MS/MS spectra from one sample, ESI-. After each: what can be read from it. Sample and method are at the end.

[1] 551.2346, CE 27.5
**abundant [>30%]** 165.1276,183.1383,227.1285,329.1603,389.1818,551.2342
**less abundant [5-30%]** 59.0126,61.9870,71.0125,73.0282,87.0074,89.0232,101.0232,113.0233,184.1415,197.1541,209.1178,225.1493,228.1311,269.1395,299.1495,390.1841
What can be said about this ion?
The ion is C24H39O14-.
Peak assignments: 183.1383 = C11H19O2- | 197.1541 = C12H21O2- | 209.1178 = C12H17O3- | 225.1493 = C13H21O3- | 227.1285 = C12H19O4- | 269.1395 = C14H21O5- | 299.1495 = C15H23O6- | 329.1603 = C16H25O7- | 389.1818 = C18H29O9- | 551.2342 = C24H39O14- precursor

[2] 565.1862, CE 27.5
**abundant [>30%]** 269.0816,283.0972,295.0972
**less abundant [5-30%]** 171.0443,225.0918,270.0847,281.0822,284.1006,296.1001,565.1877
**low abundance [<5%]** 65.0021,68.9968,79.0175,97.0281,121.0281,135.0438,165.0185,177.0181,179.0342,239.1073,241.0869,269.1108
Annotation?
The ion is C34H29O8-.
Peak assignments: 179.0342 = C9H7O4- | 225.0918 = C15H13O2- | 269.0816 = C16H13O4- | 281.0822 = C17H13O4- | 283.0972 = C17H15O4- | 295.0972 = C18H15O4- | 565.1877 = C34H29O8- precursor

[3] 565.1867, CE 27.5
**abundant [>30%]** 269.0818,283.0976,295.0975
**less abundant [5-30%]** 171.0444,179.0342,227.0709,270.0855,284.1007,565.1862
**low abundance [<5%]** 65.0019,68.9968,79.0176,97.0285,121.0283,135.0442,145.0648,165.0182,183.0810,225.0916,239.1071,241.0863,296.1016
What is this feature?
The ion is C34H29O8-.
Peak assignments: 171.0444 = C11H7O2- | 179.0342 = C9H7O4- | 227.0709 = C14H11O3- | 239.1071 = C16H15O2- | 269.0818 = C16H13O4- | 283.0976 = C17H15O4- | 295.0975 = C18H15O4- | 565.1862 = C34H29O8- precursor

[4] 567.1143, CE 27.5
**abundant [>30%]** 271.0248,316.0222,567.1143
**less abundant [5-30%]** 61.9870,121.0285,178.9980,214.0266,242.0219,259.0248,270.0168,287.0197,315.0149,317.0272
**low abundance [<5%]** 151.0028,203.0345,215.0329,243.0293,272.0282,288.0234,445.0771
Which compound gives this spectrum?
Ion C28H23O13-, likely [M-H]- of C28H24O13; structure open. Class: Flavonoids.
Candidates for C28H24O13 [M-H]-, with the chance of each: CC1OC(Oc2c(-c3cc(O)c(O)c(O)c3)oc3cc(O)cc(O)c3c2=O)C(O)C(OC(=O)c2ccccc2)C1O (in silico), p=12% | CC1OC(Oc2c(-c3cc(O)c(O)c(O)c3)oc3cc(O)cc(O)c3c2=O)C(OC(=O)c2ccccc2)C(O)C1O (in silico), p=11% | not listed, p=77%
Peak assignments: 243.0293 = C13H7O5- | 259.0248 = C13H7O6- | 316.0222 = C15H8O8-• | 445.0771 = C21H17O11- | 567.1143 = C28H23O13- precursor

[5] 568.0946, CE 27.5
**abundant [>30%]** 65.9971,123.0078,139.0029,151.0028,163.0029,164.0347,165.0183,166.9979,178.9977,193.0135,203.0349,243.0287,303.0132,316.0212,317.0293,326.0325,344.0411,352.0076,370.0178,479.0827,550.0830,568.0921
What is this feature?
Ion C28H16ClFN7O4-; neutral C28H17ClFN7O4, RDBE 23; structure open.
Peak assignments: 344.0411 = C22H10ClFO-• | 479.0827 = C26H13ClFN6O- | 550.0830 = C28H14ClFN7O3- | 568.0921 = C28H16ClFN7O4- precursor

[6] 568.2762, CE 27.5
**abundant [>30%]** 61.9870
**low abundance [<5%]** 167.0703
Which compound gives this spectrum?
Unassigned.

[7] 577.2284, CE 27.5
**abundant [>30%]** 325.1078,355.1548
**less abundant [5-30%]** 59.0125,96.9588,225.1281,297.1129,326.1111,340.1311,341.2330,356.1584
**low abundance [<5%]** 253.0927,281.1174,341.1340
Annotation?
The ion is C29H37O12-.
Peak assignments: 225.1281 = C16H17O- | 297.1129 = C18H17O4- | 325.1078 = C19H17O5- | 340.1311 = C20H20O5-• | 355.1548 = C21H23O5-

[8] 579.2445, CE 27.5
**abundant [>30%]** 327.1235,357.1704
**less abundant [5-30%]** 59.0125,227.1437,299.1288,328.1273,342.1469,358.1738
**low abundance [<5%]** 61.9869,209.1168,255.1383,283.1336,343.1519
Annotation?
The ion is C29H39O12-.
Peak assignments: 227.1437 = C16H19O- | 299.1288 = C18H19O4- | 327.1235 = C19H19O5- | 342.1469 = C20H22O5-• | 357.1704 = C21H25O5-

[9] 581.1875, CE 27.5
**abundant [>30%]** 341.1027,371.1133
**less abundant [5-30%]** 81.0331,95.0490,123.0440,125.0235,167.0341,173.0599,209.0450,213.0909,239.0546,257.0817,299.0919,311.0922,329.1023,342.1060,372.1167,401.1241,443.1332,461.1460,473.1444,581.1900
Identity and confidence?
Putatively 1-[2,4,6-Trihydroxy-3,5-bis(beta-D-glucopyranosyl)phenyl]-3-phenyl-1-propanone (C27H34O14, [M-H]-): O=C(CCc1ccccc1)c1c(O)c(C2OC(CO)C(O)C(O)C2O)c(O)c(C2OC(CO)C(O)C(O)C2O)c1O. Class: Phenylpropanoids and polyketides / Linear 1,3-diarylpropanoids.
Peak assignments: 167.0341 = C8H7O4- | 209.0450 = C10H9O5- | 257.0817 = C15H13O4- | 299.0919 = C17H15O5- | 311.0922 = C18H15O5- | 341.1027 = C19H17O6- | 371.1133 = C20H19O7- | 401.1241 = C21H21O8- | 461.1460 = C23H25O10- | 473.1444 = C24H25O10- | 581.1900 = C27H33O14- precursor

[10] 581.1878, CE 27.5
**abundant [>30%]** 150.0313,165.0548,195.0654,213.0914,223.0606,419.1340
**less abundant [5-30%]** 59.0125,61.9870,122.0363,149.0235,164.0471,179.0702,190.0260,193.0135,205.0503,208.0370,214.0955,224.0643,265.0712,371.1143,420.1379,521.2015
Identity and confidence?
The ion is C27H33O14-.
Peak assignments: 164.0471 = C9H8O3-• | 193.0135 = C9H5O5- | 195.0654 = C10H11O4- | 205.0503 = C11H9O4- | 208.0370 = C10H8O5-• | 213.0914 = C14H13O2- | 223.0606 = C11H11O5- | 265.0712 = C13H13O6- | 371.1143 = C20H19O7- | 419.1340 = C21H23O9-

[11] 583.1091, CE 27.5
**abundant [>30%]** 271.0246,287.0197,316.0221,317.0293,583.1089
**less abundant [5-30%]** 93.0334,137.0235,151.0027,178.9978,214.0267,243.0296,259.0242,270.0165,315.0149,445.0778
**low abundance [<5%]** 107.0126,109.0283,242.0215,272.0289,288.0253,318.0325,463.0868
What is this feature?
Ion C28H23O14-, likely [M-H]- of C28H24O14; structure open. Class: Flavonoids.
Peak assignments: 243.0296 = C13H7O5- | 259.0242 = C13H7O6- | 316.0221 = C15H8O8-• | 445.0778 = C21H17O11- | 583.1089 = C28H23O14- precursor

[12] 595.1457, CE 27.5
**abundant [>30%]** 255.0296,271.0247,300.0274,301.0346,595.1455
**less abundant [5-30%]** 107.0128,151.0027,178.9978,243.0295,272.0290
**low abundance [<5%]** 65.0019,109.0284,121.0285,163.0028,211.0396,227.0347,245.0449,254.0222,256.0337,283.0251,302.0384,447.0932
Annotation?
Ion C30H27O13-, likely [M-H]- of C30H28O13; structure open. Class: Flavonoids.
Candidates for C30H28O13 [M-H]-, with the chance of each: CC1OC(Oc2c(-c3ccc(O)c(O)c3)oc3cc(O)cc(O)c3c2=O)C(OC(=O)CCc2ccc(O)cc2)C(O)C1O (in silico), p=8% | CC1OC(Oc2c(-c3ccc(O)c(O)c3)oc3cc(O)cc(O)c3c2=O)C(O)C(OC(=O)CCc2ccc(O)cc2)C1O (in silico), p=7% | O=C(CCc1ccccc1)OCC1OC(Oc2c(-c3ccc(O)c(O)c3)oc3cc(O)cc(O)c3c2=O)C(O)C(O)C1O, p=4% | CC1OC(Oc2c(-c3ccc(O)c(O)c3)oc3cc(O)cc(O)c3c2=O)C(O)C(O)C1OC(=O)CCc1ccc(O)cc1 (in silico), p=3% | not listed, p=78%
Peak assignments: 227.0347 = C13H7O4- | 243.0295 = C13H7O5- | 300.0274 = C15H8O7-• | 301.0346 = C15H9O7- | 595.1455 = C30H27O13- precursor

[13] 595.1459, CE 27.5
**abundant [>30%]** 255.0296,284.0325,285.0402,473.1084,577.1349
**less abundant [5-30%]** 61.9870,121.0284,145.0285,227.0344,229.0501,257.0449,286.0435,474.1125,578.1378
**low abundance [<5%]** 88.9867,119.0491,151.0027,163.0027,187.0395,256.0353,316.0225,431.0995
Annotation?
Ion C30H27O13-, likely [M-H]- of C30H28O13; structure open.
Peak assignments: 227.0344 = C13H7O4- | 229.0501 = C13H9O4- | 257.0449 = C14H9O5- | 284.0325 = C15H8O6-• | 285.0402 = C15H9O6- | 473.1084 = C23H21O11- | 577.1349 = C30H25O12-

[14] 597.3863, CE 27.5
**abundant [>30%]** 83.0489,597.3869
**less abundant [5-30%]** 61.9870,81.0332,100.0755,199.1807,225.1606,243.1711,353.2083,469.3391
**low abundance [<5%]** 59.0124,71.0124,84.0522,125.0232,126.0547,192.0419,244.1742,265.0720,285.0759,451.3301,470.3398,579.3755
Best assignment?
The ion is C30H53N4O8-. Class: Fatty Acyls.
Peak assignments: 81.0332 = C3H3N3-• | 225.1606 = C12H21N2O2- | 243.1711 = C12H23N2O3- | 265.0720 = C13H13O6- | 353.2083 = C18H29N2O5- | 451.3301 = C24H43N4O4- | 469.3391 = C24H45N4O5- | 579.3755 = C30H51N4O7- | 597.3869 = C30H53N4O8- precursor

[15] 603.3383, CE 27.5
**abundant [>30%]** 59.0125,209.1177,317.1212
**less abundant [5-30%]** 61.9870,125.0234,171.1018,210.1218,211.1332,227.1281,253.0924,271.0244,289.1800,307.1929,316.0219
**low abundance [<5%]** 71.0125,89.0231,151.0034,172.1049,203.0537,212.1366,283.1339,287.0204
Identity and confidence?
Unassigned.

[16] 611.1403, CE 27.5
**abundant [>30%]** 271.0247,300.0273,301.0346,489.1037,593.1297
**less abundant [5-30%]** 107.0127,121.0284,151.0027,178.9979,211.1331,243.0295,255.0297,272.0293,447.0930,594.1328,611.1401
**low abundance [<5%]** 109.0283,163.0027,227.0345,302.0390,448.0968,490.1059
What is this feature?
Ion C30H27O14-, likely [M-H]- of C30H28O14; structure open. Class: Flavonoids.
Peak assignments: 227.0345 = C13H7O4- | 243.0295 = C13H7O5- | 300.0273 = C15H8O7-• | 301.0346 = C15H9O7- | 447.0930 = C21H19O11- | 489.1037 = C23H21O12- | 593.1297 = C30H25O13- | 611.1401 = C30H27O14- precursor

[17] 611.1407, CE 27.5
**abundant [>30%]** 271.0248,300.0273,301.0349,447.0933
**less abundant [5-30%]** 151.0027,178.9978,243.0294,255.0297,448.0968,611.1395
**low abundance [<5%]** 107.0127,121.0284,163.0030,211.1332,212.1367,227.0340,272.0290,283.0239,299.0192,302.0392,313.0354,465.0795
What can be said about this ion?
Ion C30H27O14-, likely [M-H]- of C30H28O14; structure open. Class: Flavonoids.
Peak assignments: 243.0294 = C13H7O5- | 300.0273 = C15H8O7-• | 301.0349 = C15H9O7- | 447.0933 = C21H19O11- | 611.1395 = C30H27O14- precursor

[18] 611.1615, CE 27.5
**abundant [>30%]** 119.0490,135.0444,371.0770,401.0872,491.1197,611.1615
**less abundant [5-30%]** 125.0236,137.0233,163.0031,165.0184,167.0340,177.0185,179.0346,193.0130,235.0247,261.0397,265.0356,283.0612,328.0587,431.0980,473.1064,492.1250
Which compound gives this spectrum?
Ion C27H31O16-, likely [M-H]- of C27H32O16; structure open.
Candidates for C27H32O16 [M-H]-, with the chance of each: O=C(CC(=O)c1c(O)c(C2OC(CO)C(O)C(O)C2O)c(O)c(C2OC(CO)C(O)C(O)C2O)c1O)c1ccc(O)cc1, p=8% | O=C1CC(c2ccc(O)c(O)c2)Oc2c1c(O)c(C1OC(CO)C(O)C(O)C1O)c(O)c2C1OC(CO)C(O)C(O)C1O (in silico), p=6% | O=C1CC(O)(c2ccc(O)cc2)Oc2c1c(O)c(C1OC(CO)C(O)C(O)C1O)c(O)c2C1OC(CO)C(O)C(O)C1O, p=5% | not listed, p=81%
Peak assignments: 125.0236 = C6H5O3- | 135.0444 = C8H7O2- | 177.0185 = C9H5O4- | 179.0346 = C9H7O4- | 235.0247 = C11H7O6- | 261.0397 = C13H9O6- | 265.0356 = C12H9O7- | 283.0612 = C16H11O5- | 371.0770 = C19H15O8- | 401.0872 = C20H17O9- | 431.0980 = C21H19O10- | 491.1197 = C23H23O12- | 611.1615 = C27H31O16- precursor

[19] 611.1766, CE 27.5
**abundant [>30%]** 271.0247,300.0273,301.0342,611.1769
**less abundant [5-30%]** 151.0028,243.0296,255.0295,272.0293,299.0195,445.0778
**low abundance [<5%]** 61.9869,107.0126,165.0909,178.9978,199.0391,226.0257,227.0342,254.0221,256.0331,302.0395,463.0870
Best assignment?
Ion C31H31O13-, likely [M-H]- of C31H32O13; structure open.
Peak assignments: 243.0296 = C13H7O5- | 300.0273 = C15H8O7-• | 445.0778 = C21H17O11- | 611.1769 = C31H31O13- precursor

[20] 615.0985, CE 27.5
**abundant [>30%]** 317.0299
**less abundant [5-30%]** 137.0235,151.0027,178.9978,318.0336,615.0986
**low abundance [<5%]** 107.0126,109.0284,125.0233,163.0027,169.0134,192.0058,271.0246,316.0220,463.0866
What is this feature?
Level 2: Gallomyricitrin | C28H24O16 | [M-H]- | Oc1c(O)cc(-c2oc3cc(O)cc(O)c3c(=O)c2OC2OC(C)C(O)C(O)C2OC(=O)c2cc(O)c(O)c(O)c2)cc1O Regioisomers cannot be ruled out by MS2. Compound class: Phenylpropanoids and polyketides / Flavonoids.
Peak assignments: 169.0134 = C7H5O5- | 317.0299 = C15H9O8- | 615.0986 = C28H23O16- precursor

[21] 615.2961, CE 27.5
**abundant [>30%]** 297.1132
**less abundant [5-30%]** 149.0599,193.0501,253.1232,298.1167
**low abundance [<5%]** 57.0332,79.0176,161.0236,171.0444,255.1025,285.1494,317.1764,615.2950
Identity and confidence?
No confident match or formula.

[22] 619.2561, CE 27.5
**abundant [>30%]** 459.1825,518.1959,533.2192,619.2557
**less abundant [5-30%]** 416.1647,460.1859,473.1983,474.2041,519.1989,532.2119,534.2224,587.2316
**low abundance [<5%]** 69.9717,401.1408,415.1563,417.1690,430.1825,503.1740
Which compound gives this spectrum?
Not annotated.

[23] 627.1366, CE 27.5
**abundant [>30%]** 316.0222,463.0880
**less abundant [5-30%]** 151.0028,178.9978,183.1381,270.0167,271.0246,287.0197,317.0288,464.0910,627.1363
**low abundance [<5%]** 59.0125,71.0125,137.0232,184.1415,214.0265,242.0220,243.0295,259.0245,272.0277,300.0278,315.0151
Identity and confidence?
Ion C30H27O15-, likely [M-H]- of C30H28O15; structure open.
Peak assignments: 259.0245 = C13H7O6- | 316.0222 = C15H8O8-• | 463.0880 = C21H19O12- | 627.1363 = C30H27O15- precursor

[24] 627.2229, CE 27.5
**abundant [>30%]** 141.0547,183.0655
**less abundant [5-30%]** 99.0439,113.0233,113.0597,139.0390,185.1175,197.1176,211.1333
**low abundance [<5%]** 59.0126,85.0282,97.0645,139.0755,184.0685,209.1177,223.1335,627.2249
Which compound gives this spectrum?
Unknown.

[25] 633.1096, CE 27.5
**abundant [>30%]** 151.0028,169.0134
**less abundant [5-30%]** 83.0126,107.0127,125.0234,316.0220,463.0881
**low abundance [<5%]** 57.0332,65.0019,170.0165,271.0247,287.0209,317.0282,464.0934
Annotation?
Unassigned.

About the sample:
Study organism: Morella rubra
Instrument: Q Exactive
Study: Reference metabolome of Morella rubra, several tissues, redundant spectra removed
